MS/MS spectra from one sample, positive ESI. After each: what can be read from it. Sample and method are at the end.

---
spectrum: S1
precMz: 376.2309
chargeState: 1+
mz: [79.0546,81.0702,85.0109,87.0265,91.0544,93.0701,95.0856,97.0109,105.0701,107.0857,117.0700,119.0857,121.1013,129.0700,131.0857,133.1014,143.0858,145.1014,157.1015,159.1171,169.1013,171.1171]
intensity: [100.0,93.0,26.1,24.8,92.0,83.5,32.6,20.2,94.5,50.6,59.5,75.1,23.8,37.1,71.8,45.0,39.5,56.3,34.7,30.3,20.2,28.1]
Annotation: Ion formula probably C22H34NO2S+. Estimated probability 0.86. Eluted at 9.4 min.
Fragment ions: 171.1171 C13H15+ | 169.1013 C13H13+ | 159.1171 C12H15+ | 157.1015 C12H13+ | 145.1014 C11H13+ | 143.0858 C11H11+ | 133.1014 C10H13+ | 131.0857 C10H11+ | 129.0700 C10H9+ | 121.1013 C9H13+ | 119.0857 C9H11+ | 117.0700 C9H9+ | 107.0857 C8H11+ | 105.0701 C8H9+ | 97.0109 C5H5S+ | 95.0856 C7H11+ | 93.0701 C7H9+ | 91.0544 C7H7+ | 87.0265 C4H7S+ | 85.0109 C4H5S+ | 81.0702 C6H9+ | 79.0546 C6H7+

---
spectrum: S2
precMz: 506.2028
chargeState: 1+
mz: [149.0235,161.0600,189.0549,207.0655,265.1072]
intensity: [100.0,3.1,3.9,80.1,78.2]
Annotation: Ion C25H32NO10+, likely [M+NH4]+ of C25H28O10; structure open. Likely class: Carboxylic acids and derivatives. Estimated probability 0.96. Eluted at 8.4 min.
Fragment ions: 265.1072 C14H17O5+ | 207.0655 C11H11O4+ | 149.0235 C8H5O3+
Structure candidates for C25H28O10 [M+NH4]+, most likely first: CC(O)COC(=O)c1ccc(C(=O)OCC(C)OC(=O)c2ccc(C(=O)OCC(C)O)cc2)cc1, p=6% | CC(O)COC(=O)c1ccccc1C(=O)OCC(C)OC(=O)c1ccccc1C(=O)OCC(C)O (in silico), p=4% | other, p=90%

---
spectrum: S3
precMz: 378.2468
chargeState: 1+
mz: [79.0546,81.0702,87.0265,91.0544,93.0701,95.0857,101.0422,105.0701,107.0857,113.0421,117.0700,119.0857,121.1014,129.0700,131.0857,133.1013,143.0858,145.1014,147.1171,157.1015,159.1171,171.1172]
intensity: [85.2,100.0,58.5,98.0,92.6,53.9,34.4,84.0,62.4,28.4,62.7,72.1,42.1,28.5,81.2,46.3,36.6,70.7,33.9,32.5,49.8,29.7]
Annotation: Ion formula probably C22H36NO2S+. Estimated probability 0.81. Eluted at 9.6 min.
Fragment ions: 171.1172 C13H15+ | 159.1171 C12H15+ | 157.1015 C12H13+ | 147.1171 C11H15+ | 145.1014 C11H13+ | 143.0858 C11H11+ | 133.1013 C10H13+ | 131.0857 C10H11+ | 129.0700 C10H9+ | 121.1014 C9H13+ | 119.0857 C9H11+ | 117.0700 C9H9+ | 113.0421 C6H9S+ | 107.0857 C8H11+ | 105.0701 C8H9+ | 101.0422 C5H9S+ | 95.0857 C7H11+ | 93.0701 C7H9+ | 91.0544 C7H7+ | 87.0265 C4H7S+ | 81.0702 C6H9+ | 79.0546 C6H7+

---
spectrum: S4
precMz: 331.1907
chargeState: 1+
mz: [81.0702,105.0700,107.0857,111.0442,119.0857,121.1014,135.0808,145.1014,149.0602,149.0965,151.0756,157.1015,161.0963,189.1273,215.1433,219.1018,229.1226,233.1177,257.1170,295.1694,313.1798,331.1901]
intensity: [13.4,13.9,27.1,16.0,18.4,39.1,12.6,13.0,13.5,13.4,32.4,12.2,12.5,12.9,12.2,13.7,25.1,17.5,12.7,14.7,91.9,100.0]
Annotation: Ion formula C20H27O4+; adduct and structure open. Estimated probability 1.00. Eluted at 8.8 min.
Fragment ions: 331.1901 C20H27O4+ precursor | 313.1798 C20H25O3+ (loss of H2O) | 295.1694 C20H23O2+ (loss of 2 H2O) | 257.1170 C16H17O3+ (loss of C4H10O) | 233.1177 C14H17O3+ (loss of C6H10O) | 229.1226 C15H17O2+ | 219.1018 C13H15O3+ | 215.1433 C15H19O+ | 189.1273 C13H17O+ | 161.0963 C11H13O+ | 157.1015 C12H13+ | 151.0756 C9H11O2+ | 149.0965 C10H13O+ | 149.0602 C9H9O2+ | 145.1014 C11H13+ | 135.0808 C9H11O+ | 121.1014 C9H13+ | 119.0857 C9H11+ | 111.0442 C6H7O2+ | 107.0857 C8H11+ | 105.0700 C8H9+ | 81.0702 C6H9+

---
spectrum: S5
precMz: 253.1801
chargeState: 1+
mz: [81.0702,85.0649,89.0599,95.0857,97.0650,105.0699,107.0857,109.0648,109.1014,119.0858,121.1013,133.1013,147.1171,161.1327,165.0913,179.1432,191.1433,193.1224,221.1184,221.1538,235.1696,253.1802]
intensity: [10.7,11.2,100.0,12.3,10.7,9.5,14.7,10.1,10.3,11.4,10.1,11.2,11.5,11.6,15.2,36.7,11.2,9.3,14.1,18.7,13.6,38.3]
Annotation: Ion C15H25O3+, likely [M+H]+ of C15H24O3; structure open. Estimated probability 0.91. Eluted at 8.5 min.
Fragment ions: 253.1802 C15H25O3+ precursor | 235.1696 C15H23O2+ (loss of H2O) | 221.1538 C14H21O2+ (loss of CH4O) | 193.1224 C12H17O2+ (loss of C3H8O) | 191.1433 C13H19O+ (loss of C2H6O2) | 179.1432 C12H19O+ (loss of C3H6O2) | 165.0913 C10H13O2+ (loss of C5H12O) | 161.1327 C12H17+ (loss of C3H8O3) | 147.1171 C11H15+ | 133.1013 C10H13+ | 121.1013 C9H13+ | 119.0858 C9H11+ | 109.1014 C8H13+ | 109.0648 C7H9O+ | 107.0857 C8H11+ | 105.0699 C8H9+ | 97.0650 C6H9O+ | 95.0857 C7H11+ | 85.0649 C5H9O+ | 81.0702 C6H9+

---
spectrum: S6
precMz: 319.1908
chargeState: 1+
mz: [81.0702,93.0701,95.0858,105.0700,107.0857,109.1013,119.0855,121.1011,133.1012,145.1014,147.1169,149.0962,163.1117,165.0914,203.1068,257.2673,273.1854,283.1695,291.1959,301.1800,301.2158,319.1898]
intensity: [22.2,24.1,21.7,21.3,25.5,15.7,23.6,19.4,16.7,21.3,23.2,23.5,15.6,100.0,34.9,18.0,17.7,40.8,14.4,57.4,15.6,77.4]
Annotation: Ion C19H27O4+, likely [M+H]+ of C19H26O4; structure open. Estimated probability 0.81. Eluted at 8.7 min.
Fragment ions: 319.1898 C19H27O4+ precursor | 301.1800 C19H25O3+ (loss of H2O) | 291.1959 C18H27O3+ (loss of CO) | 283.1695 C19H23O2+ (loss of 2 H2O) | 273.1854 C18H25O2+ (loss of CH2O2) | 203.1068 C13H15O2+ | 165.0914 C10H13O2+ | 163.1117 C11H15O+ | 149.0962 C10H13O+ | 147.1169 C11H15+ | 145.1014 C11H13+ | 133.1012 C10H13+ | 121.1011 C9H13+ | 119.0855 C9H11+ | 109.1013 C8H13+ | 107.0857 C8H11+ | 105.0700 C8H9+ | 95.0858 C7H11+ | 93.0701 C7H9+ | 81.0702 C6H9+
Structure candidates for C19H26O4 [M+H]+, most likely first: Cc1c(C)c2c(c(C)c1O)C=CC(C)(CCCC(C)C(=O)O)O2 (in silico), p=12% | other, p=88%

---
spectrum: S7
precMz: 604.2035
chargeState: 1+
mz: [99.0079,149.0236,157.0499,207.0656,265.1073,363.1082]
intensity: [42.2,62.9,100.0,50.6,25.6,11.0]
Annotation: Ion C29H34NO13+, likely [M+NH4]+ of C29H30O13; structure open. Likely class: Carboxylic acids and derivatives. Estimated probability 0.95. Eluted at 9.1 min.
Fragment ions: 363.1082 C18H19O8+ | 265.1073 C14H17O5+ | 207.0656 C11H11O4+ | 157.0499 C7H9O4+ | 149.0236 C8H5O3+ | 99.0079 C4H3O3+

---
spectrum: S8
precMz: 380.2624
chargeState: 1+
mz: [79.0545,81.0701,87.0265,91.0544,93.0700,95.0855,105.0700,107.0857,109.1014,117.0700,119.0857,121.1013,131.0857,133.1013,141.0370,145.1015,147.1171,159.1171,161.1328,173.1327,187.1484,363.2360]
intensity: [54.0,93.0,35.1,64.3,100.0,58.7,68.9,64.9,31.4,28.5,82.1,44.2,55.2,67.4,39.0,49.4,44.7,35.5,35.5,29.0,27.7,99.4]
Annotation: Ion formula probably C22H38NO2S+. Estimated probability 0.84. Eluted at 9.9 min.
Fragment ions: 363.2360 C22H35O2S+ (loss of NH3) | 187.1484 C14H19+ | 173.1327 C13H17+ | 161.1328 C12H17+ | 159.1171 C12H15+ | 147.1171 C11H15+ | 145.1015 C11H13+ | 141.0370 C7H9OS+ | 133.1013 C10H13+ | 131.0857 C10H11+ | 121.1013 C9H13+ | 119.0857 C9H11+ | 117.0700 C9H9+ | 109.1014 C8H13+ | 107.0857 C8H11+ | 105.0700 C8H9+ | 95.0855 C7H11+ | 93.0700 C7H9+ | 91.0544 C7H7+ | 87.0265 C4H7S+ | 81.0701 C6H9+ | 79.0545 C6H7+

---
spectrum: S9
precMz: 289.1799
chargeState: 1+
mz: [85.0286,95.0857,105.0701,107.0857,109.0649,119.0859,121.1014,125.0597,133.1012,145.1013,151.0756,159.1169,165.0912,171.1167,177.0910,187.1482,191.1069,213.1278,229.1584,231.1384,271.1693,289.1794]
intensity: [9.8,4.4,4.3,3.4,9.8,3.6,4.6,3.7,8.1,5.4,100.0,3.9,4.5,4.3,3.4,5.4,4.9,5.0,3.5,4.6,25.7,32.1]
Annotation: Ion formula C18H25O3+; adduct and structure open. Estimated probability 1.00. Eluted at 8.6 min.
Fragment ions: 289.1794 C18H25O3+ precursor | 271.1693 C18H23O2+ (loss of H2O) | 231.1384 C15H19O2+ (loss of C3H6O) | 213.1278 C15H17O+ (loss of C3H8O2) | 191.1069 C12H15O2+ (loss of C6H10O) | 187.1482 C14H19+ | 171.1167 C13H15+ | 165.0912 C10H13O2+ | 151.0756 C9H11O2+ | 145.1013 C11H13+ | 133.1012 C10H13+ | 121.1014 C9H13+ | 109.0649 C7H9O+ | 105.0701 C8H9+ | 95.0857 C7H11+ | 85.0286 C4H5O2+

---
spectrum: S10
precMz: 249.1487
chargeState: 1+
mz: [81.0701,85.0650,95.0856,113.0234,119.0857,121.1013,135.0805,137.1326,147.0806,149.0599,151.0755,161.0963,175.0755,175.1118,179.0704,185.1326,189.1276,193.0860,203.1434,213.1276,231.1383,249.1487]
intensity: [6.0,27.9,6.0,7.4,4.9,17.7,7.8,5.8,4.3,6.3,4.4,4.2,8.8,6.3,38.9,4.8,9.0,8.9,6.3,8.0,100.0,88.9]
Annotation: Ion C15H21O3+, likely [M+H]+ of C15H20O3; structure open. Estimated probability 0.88. Eluted at 9.7 min.
Fragment ions: 249.1487 C15H21O3+ precursor | 231.1383 C15H19O2+ (loss of H2O) | 213.1276 C15H17O+ (loss of 2 H2O) | 203.1434 C14H19O+ (loss of CH2O2) | 193.0860 C11H13O3+ (loss of C4H8) | 189.1276 C13H17O+ (loss of C2H4O2) | 185.1326 C14H17+ (loss of CH2O2 + H2O) | 179.0704 C10H11O3+ (loss of C5H10) | 175.1118 C12H15O+ (loss of C3H6O2) | 175.0755 C11H11O2+ (loss of C4H10O) | 161.0963 C11H13O+ (loss of C4H8O2) | 151.0755 C9H11O2+ (loss of C6H10O) | 149.0599 C9H9O2+ | 147.0806 C10H11O+ | 137.1326 C10H17+ | 135.0805 C9H11O+ | 121.1013 C9H13+ | 119.0857 C9H11+ | 113.0234 C5H5O3+ | 95.0856 C7H11+ | 85.0650 C5H9O+ | 81.0701 C6H9+

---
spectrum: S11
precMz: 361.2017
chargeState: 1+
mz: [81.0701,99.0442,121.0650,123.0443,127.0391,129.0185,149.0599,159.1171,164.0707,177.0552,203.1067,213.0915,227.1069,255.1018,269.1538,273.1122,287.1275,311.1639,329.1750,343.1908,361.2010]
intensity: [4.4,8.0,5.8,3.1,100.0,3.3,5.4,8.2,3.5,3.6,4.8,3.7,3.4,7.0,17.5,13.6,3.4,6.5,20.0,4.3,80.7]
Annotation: Ion formula C21H29O5+; adduct and structure open. Estimated probability 1.00. Eluted at 9.0 min.
Fragment ions: 361.2010 C21H29O5+ precursor | 343.1908 C21H27O4+ (loss of H2O) | 329.1750 C20H25O4+ (loss of CH4O) | 311.1639 C20H23O3+ (loss of CH6O2) | 273.1122 C16H17O4+ (loss of C5H12O) | 269.1538 C18H21O2+ (loss of C3H8O3) | 203.1067 C13H15O2+ | 159.1171 C12H15+ | 149.0599 C9H9O2+ | 127.0391 C6H7O3+ | 121.0650 C8H9O+ | 99.0442 C5H7O2+ | 81.0701 C6H9+

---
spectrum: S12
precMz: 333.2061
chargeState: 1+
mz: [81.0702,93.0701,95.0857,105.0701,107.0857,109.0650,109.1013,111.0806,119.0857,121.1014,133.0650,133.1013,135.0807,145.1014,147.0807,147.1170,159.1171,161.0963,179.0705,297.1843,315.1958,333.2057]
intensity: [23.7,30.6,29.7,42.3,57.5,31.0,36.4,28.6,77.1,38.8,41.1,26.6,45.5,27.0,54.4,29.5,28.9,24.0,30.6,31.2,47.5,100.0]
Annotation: Ion C20H29O4+, likely [M+H]+ of C20H28O4; structure open. Estimated probability 0.83. Eluted at 8.8 min.
Fragment ions: 333.2057 C20H29O4+ precursor | 315.1958 C20H27O3+ (loss of H2O) | 179.0705 C10H11O3+ | 161.0963 C11H13O+ | 159.1171 C12H15+ | 147.1170 C11H15+ | 147.0807 C10H11O+ | 145.1014 C11H13+ | 135.0807 C9H11O+ | 133.1013 C10H13+ | 133.0650 C9H9O+ | 121.1014 C9H13+ | 119.0857 C9H11+ | 111.0806 C7H11O+ | 109.1013 C8H13+ | 109.0650 C7H9O+ | 107.0857 C8H11+ | 105.0701 C8H9+ | 95.0857 C7H11+ | 93.0701 C7H9+ | 81.0702 C6H9+

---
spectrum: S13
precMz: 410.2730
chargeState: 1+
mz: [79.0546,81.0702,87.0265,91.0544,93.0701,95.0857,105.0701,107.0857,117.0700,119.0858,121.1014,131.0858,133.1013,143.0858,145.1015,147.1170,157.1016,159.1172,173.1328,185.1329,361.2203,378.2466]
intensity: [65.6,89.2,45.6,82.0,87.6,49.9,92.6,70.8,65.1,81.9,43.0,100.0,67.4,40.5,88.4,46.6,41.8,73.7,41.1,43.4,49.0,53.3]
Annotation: Ion C23H40NO3S+; neutral C23H39NO3S, RDBE 5; structure open. Eluted at 9.2 min.
Fragment ions: 378.2466 C22H36NO2S+ (loss of CH4O) | 361.2203 C22H33O2S+ (loss of CH7NO) | 185.1329 C14H17+ | 173.1328 C13H17+ | 159.1172 C12H15+ | 157.1016 C12H13+ | 147.1170 C11H15+ | 145.1015 C11H13+ | 143.0858 C11H11+ | 133.1013 C10H13+ | 131.0858 C10H11+ | 121.1014 C9H13+ | 119.0858 C9H11+ | 117.0700 C9H9+ | 107.0857 C8H11+ | 105.0701 C8H9+ | 95.0857 C7H11+ | 93.0701 C7H9+ | 91.0544 C7H7+ | 87.0265 C4H7S+ | 81.0702 C6H9+ | 79.0546 C6H7+

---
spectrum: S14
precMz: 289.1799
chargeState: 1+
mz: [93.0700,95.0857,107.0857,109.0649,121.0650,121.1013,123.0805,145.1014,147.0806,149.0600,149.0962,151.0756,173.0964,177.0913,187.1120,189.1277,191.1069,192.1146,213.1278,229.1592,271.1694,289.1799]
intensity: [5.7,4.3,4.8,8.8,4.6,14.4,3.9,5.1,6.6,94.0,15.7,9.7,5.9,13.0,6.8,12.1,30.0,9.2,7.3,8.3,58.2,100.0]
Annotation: Ion formula C18H25O3+; adduct and structure open. Estimated probability 1.00. Eluted at 9.0 min.
Fragment ions: 289.1799 C18H25O3+ precursor | 271.1694 C18H23O2+ (loss of H2O) | 229.1592 C16H21O+ (loss of C2H4O2) | 213.1278 C15H17O+ (loss of C3H8O2) | 191.1069 C12H15O2+ (loss of C6H10O) | 189.1277 C13H17O+ | 187.1120 C13H15O+ | 177.0913 C11H13O2+ | 173.0964 C12H13O+ | 151.0756 C9H11O2+ | 149.0962 C10H13O+ | 149.0600 C9H9O2+ | 147.0806 C10H11O+ | 145.1014 C11H13+ | 123.0805 C8H11O+ | 121.1013 C9H13+ | 121.0650 C8H9O+ | 109.0649 C7H9O+ | 107.0857 C8H11+ | 95.0857 C7H11+ | 93.0700 C7H9+

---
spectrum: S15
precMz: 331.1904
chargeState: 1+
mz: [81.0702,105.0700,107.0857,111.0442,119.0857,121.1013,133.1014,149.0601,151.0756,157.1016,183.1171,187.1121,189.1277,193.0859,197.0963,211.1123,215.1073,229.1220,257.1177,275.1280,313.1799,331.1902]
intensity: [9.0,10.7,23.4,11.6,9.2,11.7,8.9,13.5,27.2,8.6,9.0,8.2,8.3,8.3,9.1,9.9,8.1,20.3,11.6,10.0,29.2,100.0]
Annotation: Ion formula C20H27O4+; adduct and structure open. Estimated probability 1.00. Eluted at 9.4 min.
Fragment ions: 331.1902 C20H27O4+ precursor | 313.1799 C20H25O3+ (loss of H2O) | 275.1280 C16H19O4+ (loss of C4H8) | 257.1177 C16H17O3+ (loss of C4H10O) | 229.1220 C15H17O2+ | 215.1073 C14H15O2+ | 211.1123 C15H15O+ | 197.0963 C14H13O+ | 193.0859 C11H13O3+ | 189.1277 C13H17O+ | 187.1121 C13H15O+ | 183.1171 C14H15+ | 157.1016 C12H13+ | 151.0756 C9H11O2+ | 149.0601 C9H9O2+ | 133.1014 C10H13+ | 121.1013 C9H13+ | 119.0857 C9H11+ | 111.0442 C6H7O2+ | 107.0857 C8H11+ | 105.0700 C8H9+ | 81.0702 C6H9+

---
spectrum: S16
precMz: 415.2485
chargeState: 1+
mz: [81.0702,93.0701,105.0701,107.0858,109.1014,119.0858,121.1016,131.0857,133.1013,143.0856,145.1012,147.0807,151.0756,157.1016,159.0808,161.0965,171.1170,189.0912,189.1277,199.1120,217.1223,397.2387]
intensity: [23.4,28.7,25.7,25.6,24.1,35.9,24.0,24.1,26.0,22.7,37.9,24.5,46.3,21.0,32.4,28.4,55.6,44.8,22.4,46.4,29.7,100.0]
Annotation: Ion formula C25H35O5+; adduct and structure open. Estimated probability 1.00. Eluted at 9.0 min.
Fragment ions: 397.2387 C25H33O4+ (loss of H2O) | 217.1223 C14H17O2+ | 199.1120 C14H15O+ | 189.1277 C13H17O+ | 189.0912 C12H13O2+ | 171.1170 C13H15+ | 161.0965 C11H13O+ | 159.0808 C11H11O+ | 157.1016 C12H13+ | 151.0756 C9H11O2+ | 147.0807 C10H11O+ | 145.1012 C11H13+ | 143.0856 C11H11+ | 133.1013 C10H13+ | 131.0857 C10H11+ | 121.1016 C9H13+ | 119.0858 C9H11+ | 109.1014 C8H13+ | 107.0858 C8H11+ | 105.0701 C8H9+ | 93.0701 C7H9+ | 81.0702 C6H9+

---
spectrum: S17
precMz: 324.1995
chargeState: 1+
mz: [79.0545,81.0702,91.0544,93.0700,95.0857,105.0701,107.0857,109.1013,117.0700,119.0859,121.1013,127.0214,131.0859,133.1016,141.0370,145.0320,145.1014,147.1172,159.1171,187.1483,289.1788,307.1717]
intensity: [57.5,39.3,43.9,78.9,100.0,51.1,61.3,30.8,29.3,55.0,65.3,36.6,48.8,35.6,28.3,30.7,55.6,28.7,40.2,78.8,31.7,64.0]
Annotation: Ion formula probably C18H30NO2S+. Estimated probability 0.84. Eluted at 8.7 min.
Fragment ions: 187.1483 C14H19+ | 159.1171 C12H15+ | 147.1172 C11H15+ | 145.1014 C11H13+ | 145.0320 C6H9O2S+ | 141.0370 C7H9OS+ | 133.1016 C10H13+ | 131.0859 C10H11+ | 127.0214 C6H7OS+ | 121.1013 C9H13+ | 119.0859 C9H11+ | 117.0700 C9H9+ | 109.1013 C8H13+ | 107.0857 C8H11+ | 105.0701 C8H9+ | 95.0857 C7H11+ | 93.0700 C7H9+ | 91.0544 C7H7+ | 81.0702 C6H9+ | 79.0545 C6H7+

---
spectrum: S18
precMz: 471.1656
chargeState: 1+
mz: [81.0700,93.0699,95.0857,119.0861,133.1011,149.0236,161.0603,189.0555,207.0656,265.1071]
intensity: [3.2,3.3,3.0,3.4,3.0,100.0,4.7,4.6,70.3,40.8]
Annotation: Ion formula probably C25H27O9+. This ion alone may not settle the call. Estimated probability 0.68. Eluted at 8.4 min.
Fragment ions: 265.1071 C14H17O5+ | 207.0656 C11H11O4+ | 189.0555 C11H9O3+ | 161.0603 C10H9O2+ | 149.0236 C8H5O3+

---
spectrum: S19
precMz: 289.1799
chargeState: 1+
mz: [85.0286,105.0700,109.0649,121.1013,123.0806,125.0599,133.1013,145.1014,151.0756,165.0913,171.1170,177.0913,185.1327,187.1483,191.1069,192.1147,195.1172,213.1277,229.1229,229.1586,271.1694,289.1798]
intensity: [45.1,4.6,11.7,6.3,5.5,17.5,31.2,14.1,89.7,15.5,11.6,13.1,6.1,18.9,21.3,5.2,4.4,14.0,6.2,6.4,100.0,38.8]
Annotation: Ion formula C18H25O3+; adduct and structure open. Estimated probability 1.00. Eluted at 8.7 min.
Fragment ions: 289.1798 C18H25O3+ precursor | 271.1694 C18H23O2+ (loss of H2O) | 229.1586 C16H21O+ (loss of C2H4O2) | 229.1229 C15H17O2+ (loss of C3H8O) | 213.1277 C15H17O+ (loss of C3H8O2) | 195.1172 C15H15+ (loss of C3H10O3) | 191.1069 C12H15O2+ (loss of C6H10O) | 187.1483 C14H19+ | 185.1327 C14H17+ | 177.0913 C11H13O2+ | 171.1170 C13H15+ | 165.0913 C10H13O2+ | 151.0756 C9H11O2+ | 145.1014 C11H13+ | 133.1013 C10H13+ | 125.0599 C7H9O2+ | 123.0806 C8H11O+ | 121.1013 C9H13+ | 109.0649 C7H9O+ | 105.0700 C8H9+ | 85.0286 C4H5O2+

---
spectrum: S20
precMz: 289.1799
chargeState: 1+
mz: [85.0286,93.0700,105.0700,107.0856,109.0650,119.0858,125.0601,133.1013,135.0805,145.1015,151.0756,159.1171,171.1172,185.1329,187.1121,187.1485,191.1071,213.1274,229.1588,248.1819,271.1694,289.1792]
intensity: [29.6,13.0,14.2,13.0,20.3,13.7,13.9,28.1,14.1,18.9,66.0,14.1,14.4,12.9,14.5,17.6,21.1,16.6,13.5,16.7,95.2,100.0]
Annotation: Ion formula C18H25O3+; adduct and structure open. Estimated probability 1.00. Eluted at 8.4 min.
Fragment ions: 289.1792 C18H25O3+ precursor | 271.1694 C18H23O2+ (loss of H2O) | 229.1588 C16H21O+ (loss of C2H4O2) | 213.1274 C15H17O+ (loss of C3H8O2) | 191.1071 C12H15O2+ (loss of C6H10O) | 187.1485 C14H19+ | 187.1121 C13H15O+ | 185.1329 C14H17+ | 171.1172 C13H15+ | 159.1171 C12H15+ | 151.0756 C9H11O2+ | 145.1015 C11H13+ | 135.0805 C9H11O+ | 133.1013 C10H13+ | 125.0601 C7H9O2+ | 119.0858 C9H11+ | 109.0650 C7H9O+ | 107.0856 C8H11+ | 105.0700 C8H9+ | 93.0700 C7H9+ | 85.0286 C4H5O2+

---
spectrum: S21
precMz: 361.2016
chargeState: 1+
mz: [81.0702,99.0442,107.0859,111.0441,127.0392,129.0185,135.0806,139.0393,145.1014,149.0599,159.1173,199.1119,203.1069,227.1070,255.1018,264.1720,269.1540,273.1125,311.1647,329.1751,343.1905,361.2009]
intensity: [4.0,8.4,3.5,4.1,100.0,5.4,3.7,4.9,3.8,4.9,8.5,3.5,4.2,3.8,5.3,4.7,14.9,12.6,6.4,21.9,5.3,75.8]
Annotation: Ion formula C21H29O5+; adduct and structure open. Estimated probability 0.98. Eluted at 8.8 min.
Fragment ions: 361.2009 C21H29O5+ precursor | 343.1905 C21H27O4+ (loss of H2O) | 329.1751 C20H25O4+ (loss of CH4O) | 311.1647 C20H23O3+ (loss of CH6O2) | 273.1125 C16H17O4+ (loss of C5H12O) | 269.1540 C18H21O2+ (loss of C3H8O3) | 203.1069 C13H15O2+ | 159.1173 C12H15+ | 149.0599 C9H9O2+ | 139.0393 C7H7O3+ | 129.0185 C5H5O4+ | 127.0392 C6H7O3+ | 111.0441 C6H7O2+ | 99.0442 C5H7O2+ | 81.0702 C6H9+

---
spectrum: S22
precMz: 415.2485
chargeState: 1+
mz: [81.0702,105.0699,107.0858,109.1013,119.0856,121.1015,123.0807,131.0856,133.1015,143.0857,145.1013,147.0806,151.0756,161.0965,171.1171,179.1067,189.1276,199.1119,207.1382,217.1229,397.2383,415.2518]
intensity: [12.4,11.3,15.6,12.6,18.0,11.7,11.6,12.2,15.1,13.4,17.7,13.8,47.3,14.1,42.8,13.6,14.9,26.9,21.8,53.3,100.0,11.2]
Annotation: Ion formula C25H35O5+; adduct and structure open. Estimated probability 1.00. Eluted at 9.2 min.
Fragment ions: 415.2518 C25H35O5+ precursor | 397.2383 C25H33O4+ (loss of H2O) | 217.1229 C14H17O2+ | 207.1382 C13H19O2+ | 199.1119 C14H15O+ | 189.1276 C13H17O+ | 179.1067 C11H15O2+ | 171.1171 C13H15+ | 161.0965 C11H13O+ | 151.0756 C9H11O2+ | 147.0806 C10H11O+ | 145.1013 C11H13+ | 143.0857 C11H11+ | 133.1015 C10H13+ | 131.0856 C10H11+ | 123.0807 C8H11O+ | 121.1015 C9H13+ | 119.0856 C9H11+ | 109.1013 C8H13+ | 107.0858 C8H11+ | 105.0699 C8H9+ | 81.0702 C6H9+

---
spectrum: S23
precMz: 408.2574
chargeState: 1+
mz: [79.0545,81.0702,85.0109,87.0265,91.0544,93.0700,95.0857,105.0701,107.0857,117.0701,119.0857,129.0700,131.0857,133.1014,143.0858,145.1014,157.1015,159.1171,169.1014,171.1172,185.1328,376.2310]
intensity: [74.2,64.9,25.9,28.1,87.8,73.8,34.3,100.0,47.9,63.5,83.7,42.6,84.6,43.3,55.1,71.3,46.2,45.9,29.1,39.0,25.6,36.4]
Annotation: Ion C23H38NO3S+, likely [M+H]+ of C23H37NO3S; structure open. Estimated probability 0.84. Eluted at 9.0 min.
Fragment ions: 376.2310 C22H34NO2S+ (loss of CH4O) | 185.1328 C14H17+ | 171.1172 C13H15+ | 169.1014 C13H13+ | 159.1171 C12H15+ | 157.1015 C12H13+ | 145.1014 C11H13+ | 143.0858 C11H11+ | 133.1014 C10H13+ | 131.0857 C10H11+ | 129.0700 C10H9+ | 119.0857 C9H11+ | 117.0701 C9H9+ | 107.0857 C8H11+ | 105.0701 C8H9+ | 95.0857 C7H11+ | 93.0700 C7H9+ | 91.0544 C7H7+ | 87.0265 C4H7S+ | 85.0109 C4H5S+ | 81.0702 C6H9+ | 79.0545 C6H7+

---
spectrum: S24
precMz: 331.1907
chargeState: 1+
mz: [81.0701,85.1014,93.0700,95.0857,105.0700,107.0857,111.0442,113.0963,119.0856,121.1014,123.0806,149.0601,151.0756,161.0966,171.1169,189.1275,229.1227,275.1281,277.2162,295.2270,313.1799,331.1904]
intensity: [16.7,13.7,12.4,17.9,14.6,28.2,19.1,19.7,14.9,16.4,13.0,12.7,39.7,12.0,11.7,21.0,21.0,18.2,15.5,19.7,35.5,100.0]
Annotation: Ion formula C20H27O4+; adduct and structure open. Estimated probability 1.00. Eluted at 9.1 min.
Fragment ions: 331.1904 C20H27O4+ precursor | 313.1799 C20H25O3+ (loss of H2O) | 275.1281 C16H19O4+ (loss of C4H8) | 229.1227 C15H17O2+ | 189.1275 C13H17O+ | 171.1169 C13H15+ | 161.0966 C11H13O+ | 151.0756 C9H11O2+ | 149.0601 C9H9O2+ | 123.0806 C8H11O+ | 121.1014 C9H13+ | 119.0856 C9H11+ | 113.0963 C7H13O+ | 111.0442 C6H7O2+ | 107.0857 C8H11+ | 105.0700 C8H9+ | 95.0857 C7H11+ | 93.0700 C7H9+ | 85.1014 C6H13+ | 81.0701 C6H9+

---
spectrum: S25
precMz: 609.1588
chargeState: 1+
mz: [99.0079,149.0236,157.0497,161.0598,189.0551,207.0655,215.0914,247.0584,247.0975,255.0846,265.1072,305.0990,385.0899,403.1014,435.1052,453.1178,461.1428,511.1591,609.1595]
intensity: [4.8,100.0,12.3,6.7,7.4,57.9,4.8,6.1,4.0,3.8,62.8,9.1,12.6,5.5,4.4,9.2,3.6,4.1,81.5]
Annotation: Unknown. Eluted at 8.8 min.

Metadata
Source given for the study: environmental samples
Instrument: Q Exactive
Material: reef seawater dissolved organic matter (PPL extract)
Extract: solid-phase extraction (PPL)
Setting: coral reef, Moorea
Title: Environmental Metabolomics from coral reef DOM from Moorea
